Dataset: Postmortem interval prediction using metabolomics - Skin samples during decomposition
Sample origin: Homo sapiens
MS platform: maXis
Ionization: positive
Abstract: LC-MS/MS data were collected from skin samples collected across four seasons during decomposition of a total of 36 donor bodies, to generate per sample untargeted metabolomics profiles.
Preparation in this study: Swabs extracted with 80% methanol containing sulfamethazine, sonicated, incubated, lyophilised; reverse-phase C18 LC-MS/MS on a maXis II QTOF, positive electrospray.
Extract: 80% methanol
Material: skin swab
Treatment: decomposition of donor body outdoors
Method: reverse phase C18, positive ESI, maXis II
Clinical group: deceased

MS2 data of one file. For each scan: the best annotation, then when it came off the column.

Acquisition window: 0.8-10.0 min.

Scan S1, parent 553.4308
strong (>30%): 133.086 [C6H13O3+] 177.114 [C8H17O4+] 371.228 [C16H35O9+] 553.430 [precursor]
medium (5-30%): 89.061 [C4H9O2+] 127.148 [C9H19+] 183.209 [C13H27+] 221.139 [C10H21O5+] 265.157 271.264 [C17H35O2+] 309.189 [C14H29O7+] 315.289 [C19H39O3+] 327.200 [C14H31O8+] 372.217
Annotation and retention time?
Likely formula C29H60O9 ([M+H]+, ion C29H61O9+). Eluted at 6.7 min.
Chance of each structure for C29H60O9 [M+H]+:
- CCCCCCCCCCCCCOCCOCCOCCOCCOCCOCCOCCOCCO, p=0.36
- CC(C)CCCCCCCCCCOCCOCCOCCOCCOCCOCCOCCOCCO, p=0.05
- other, p=0.59

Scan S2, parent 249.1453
strong (>30%): 249.146 [precursor]
medium (5-30%): 97.029 [C5H5O2+] 109.027 173.080 174.101 193.083 [C9H14NaO3+ (loss of C4H8)] 195.950
weak (<5%): 184.884 200.251
Identity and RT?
The ion is C13H22NaO3+. This ion alone may not settle the call. Eluted at 4.2 min.

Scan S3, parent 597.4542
strong (>30%): 133.087 [C6H13O3+] 177.112 [C8H17O4+] 415.258 [C18H39O10+] 597.453 [precursor]
medium (5-30%): 89.059 [C4H9O2+] 117.093 [C6H13O2+] 183.210 [C13H27+] 221.138 [C10H21O5+] 227.238 [C15H31O+] 271.261 [C17H35O2+] 283.172 299.249 315.289 [C19H39O3+] 327.206
Identity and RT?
Likely formula C31H64O10 ([M+H]+, ion C31H65O10+). Class: Organooxygen compounds. Eluted at 6.7 min.
Chance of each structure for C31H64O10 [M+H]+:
- CCCCCCCCCCCCCOCCOCCOCCOCCOCCOCCOCCOCCOCCO, p=0.17
- CC(C)CCCCCCCCCCOCCOCCOCCOCCOCCOCCOCCOCCOCCO, p=0.05
- other, p=0.78

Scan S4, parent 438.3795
strong (>30%): 133.087 239.148 [C10H23O6+] 421.348 [C23H49O6+ (loss of NH3)]
medium (5-30%): 99.009 [C4H3O3+] 177.114 315.296 422.311 422.353 438.380 [precursor]
weak (<5%): 113.133 [C8H17+] 151.099 271.248
Which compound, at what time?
Likely formula C23H48O6 ([M+NH4]+, ion C23H52NO6+). Class: Organooxygen compounds. Eluted at 6.8 min.
Chance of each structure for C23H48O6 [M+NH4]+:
- 2-[2-[2-[2-(2-tridecoxyethoxy)ethoxy]ethoxy]ethoxy]ethanol, CCCCCCCCCCCCCOCCOCCOCCOCCOCCO, p=0.37
- CCCCCCCCCCC(C)COCCOCCOCCOCCOCCO (in silico), p=0.03
- other, p=0.60

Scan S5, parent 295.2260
strong (>30%): 189.108 277.218 [C18H29O2+ (loss of H2O)] 278.224 295.227 [precursor]
medium (5-30%): 125.100 149.065 151.111 [C10H15O+] 161.130 165.114 171.097 180.154 241.194 [C18H25+ (loss of 3 H2O)] 249.213 259.202
Identity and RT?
The ion is C18H31O3+. Eluted at 4.2 min.

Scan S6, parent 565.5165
strong (>30%): 247.242 [C18H31+] 265.254 [C18H33O+] 283.263 [C18H35O2+]
medium (5-30%): 97.103 [C7H13+] 109.102 [C8H13+] 163.146 167.146 177.162 207.135 213.188 266.255 284.263 529.484 547.503 [C36H67O3+ (loss of H2O)]
What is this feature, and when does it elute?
The ion is C36H69O4+. Eluted at 7.7 min.

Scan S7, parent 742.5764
strong (>30%): 262.254 [C18H32N+] 562.517 [C36H68NO3+] 724.567 [C42H78NO8+ (loss of H2O)]
medium (5-30%): 250.252 [C17H32N+] 263.252 544.507 [C36H66NO2+] 563.524 [C40H67O+] 564.501 [C35H66NO4+] 580.533 [C36H70NO4+] 724.459 725.572 726.570 739.567 740.543
What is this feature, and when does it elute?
Likely formula C42H79NO9 ([M+H]+, ion C42H80NO9+). Eluted at 9.0 min.

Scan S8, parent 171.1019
strong (>30%): 97.102 [C7H13+ (loss of C2H2O3)] 107.087 [C8H11+ (loss of CH2O2 + H2O)] 125.096 [C8H13O+ (loss of CH2O2)]
medium (5-30%): 83.087 [C6H11+ (loss of C3H4O3)] 98.100 118.064 126.098 143.110 153.096
weak (<5%): 79.056 91.055 [C7H7+ (loss of C2H8O3)] 105.074
Identity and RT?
The ion is C9H15O3+. Eluted at 3.1 min.
Chance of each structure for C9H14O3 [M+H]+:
- 3-butyl-3-methyloxolane-2,5-dione, CCCCC1(C)CC(=O)OC1=O, p=0.05
- 3,3,4,4-tetramethyloxane-2,6-dione, CC1(C)CC(=O)OC(=O)C1(C)C, p=0.05
- 3-methyl-3-propyloxane-2,6-dione, CCCC1(C)CCC(=O)OC1=O, p=0.03
- other, p=0.87

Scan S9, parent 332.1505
strong (>30%): 149.059 [C9H9O2+ from *CCOC(=O)c1ccccc1]
medium (5-30%): 99.052 105.035 [C7H5O+ benzoyl] 149.022 [C8H5O3+] 150.063 163.042 195.075 208.098 [C11H14NO3+]
weak (<5%): 106.037
Annotation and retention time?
Diethylene glycol dibenzoate, O=C(OCCOCCOC(=O)c1ccccc1)c1ccccc1; C18H18O5, [M+NH4]+. No standard was run. Eluted at 2.5 min.
Chance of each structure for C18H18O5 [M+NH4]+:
- Diethylene glycol dibenzoate, O=C(OCCOCCOC(=O)c1ccccc1)c1ccccc1, p=0.94
- other, p=0.06

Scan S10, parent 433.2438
strong (>30%): 189.113 [C9H17O4+] 227.127 [C12H19O4+] 245.140 [C12H21O5+] 415.232 [C21H35O8+ (loss of H2O)]
medium (5-30%): 125.099 171.105 228.135 246.143 397.208 397.226 [C21H33O7+ (loss of 2 H2O)] 398.206 416.230 433.239 [precursor]
weak (<5%): 233.071
Annotation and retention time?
Best ion formula, uncertain: C21H37O9+. Eluted at 4.4 min.

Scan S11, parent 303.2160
strong (>30%): 145.086 [C7H13O3+]
medium (5-30%): 89.023 [C3H5O3+] 146.090 201.148 [C11H21O3+]
What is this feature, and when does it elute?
Likely formula C16H30O5 ([M+H]+, ion C16H31O5+). Eluted at 6.7 min.
Chance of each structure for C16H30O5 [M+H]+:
- dibutyl 2-butoxybutanedioate, CCCCOC(=O)CC(OCCCC)C(=O)OCCCC, p=0.50
- bis(2-methylpropyl) 2-(2-methylpropoxy)butanedioate, CC(C)COC(=O)CC(OCC(C)C)C(=O)OCC(C)C, p=0.15
- other, p=0.35

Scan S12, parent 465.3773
strong (>30%): 133.087 177.114 283.176 [C12H27O7+] 465.377 [precursor]
medium (5-30%): 85.101 [C6H13+] 89.060 127.150 183.212 [C13H27+] 195.120 221.134 239.151 [C10H23O6+] 271.262 [C17H35O2+] 284.178 315.291 [C19H39O3+]
What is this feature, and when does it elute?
Likely formula C25H52O7 ([M+H]+, ion C25H53O7+). Eluted at 6.8 min.
Chance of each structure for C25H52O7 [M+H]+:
- CCCCCCCCCCCCCOCCOCCOCCOCCOCCOCCO, p=0.34
- CC(C)CCCCCCCCCCOCCOCCOCCOCCOCCOCCO, p=0.13
- other, p=0.53

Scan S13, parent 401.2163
strong (>30%): 187.023 [C7H7O6+] 215.018 [C8H7O7+] 271.080 [C12H15O7+]
medium (5-30%): 141.018 [C6H5O4+] 159.030 [C6H7O5+] 169.014 [C7H5O5+] 216.022 225.076 [C11H13O5+] 243.086 [C11H15O6+] 272.087 299.148 [C15H23O6+] 327.148 [C16H23O7+ (loss of C4H10O)]
weak (<5%): 197.011 401.219 [precursor]
Identity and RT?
Likely formula C20H32O8 ([M+H]+, ion C20H33O8+). Eluted at 6.3 min.

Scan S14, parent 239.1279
strong (>30%): 163.076 [C10H11O2+ (loss of C3H8O2)]
medium (5-30%): 105.034 [C7H5O+] 164.079
Annotation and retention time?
Likely formula C13H18O4 ([M+H]+, ion C13H19O4+). Class: Benzene and substituted derivatives. Eluted at 4.0 min.
Chance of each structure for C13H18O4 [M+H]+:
- 1-(2-hydroxypropoxy)propan-2-yl benzoate, CC(O)COCC(C)OC(=O)c1ccccc1, p=0.30
- 3-(3-hydroxypropoxy)propyl benzoate, O=C(OCCCOCCCO)c1ccccc1, p=0.12
- 2-(2-hydroxypropoxy)propyl benzoate, CC(O)COC(C)COC(=O)c1ccccc1, p=0.06
- 1-(1-hydroxypropan-2-yloxy)propan-2-yl benzoate, CC(CO)OCC(C)OC(=O)c1ccccc1, p=0.06
- 2-(1-hydroxypropan-2-yloxy)propyl benzoate, CC(CO)OC(C)COC(=O)c1ccccc1, p=0.03
- other, p=0.43

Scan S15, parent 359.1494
strong (>30%): 163.076 [C10H11O2+]
medium (5-30%): 95.084 [C7H11+] 105.035 121.029 [C7H5O2+] 164.080 179.072 [C10H11O3+]
Identity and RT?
Likely formula C20H22O6 ([M+H]+, ion C20H23O6+). Eluted at 6.3 min.

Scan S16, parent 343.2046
strong (>30%): 163.077 [C10H11O2+] 183.102 [C10H15O3+]
medium (5-30%): 91.055 [C7H7+] 105.027 181.088 184.104 324.990
Annotation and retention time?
The ion is C16H32NaO6+. Eluted at 1.4 min.
Chance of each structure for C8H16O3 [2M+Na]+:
- Ethyl 3-hydroxyhexanoate, CCCC(O)CC(=O)OCC, p=0.20
- other, p=0.80

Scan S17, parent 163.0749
strong (>30%): 105.033 [C7H5O+ (loss of C3H6O)] 163.074 [precursor]
medium (5-30%): 145.089
Identity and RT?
The ion is C10H11O2+. Eluted at 2.7 min.
Chance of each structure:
- Benzoylacetone, CC(=O)CC(=O)c1ccccc1 as [M+H]+, p=0.16
- Allyl benzoate, C=CCOC(=O)c1ccccc1 as [M+H]+, p=0.13
- 3-hydroxypropyl benzoate, O=C(OCCCO)c1ccccc1 as [M+H-H2O]+, p=0.05
- other, p=0.66
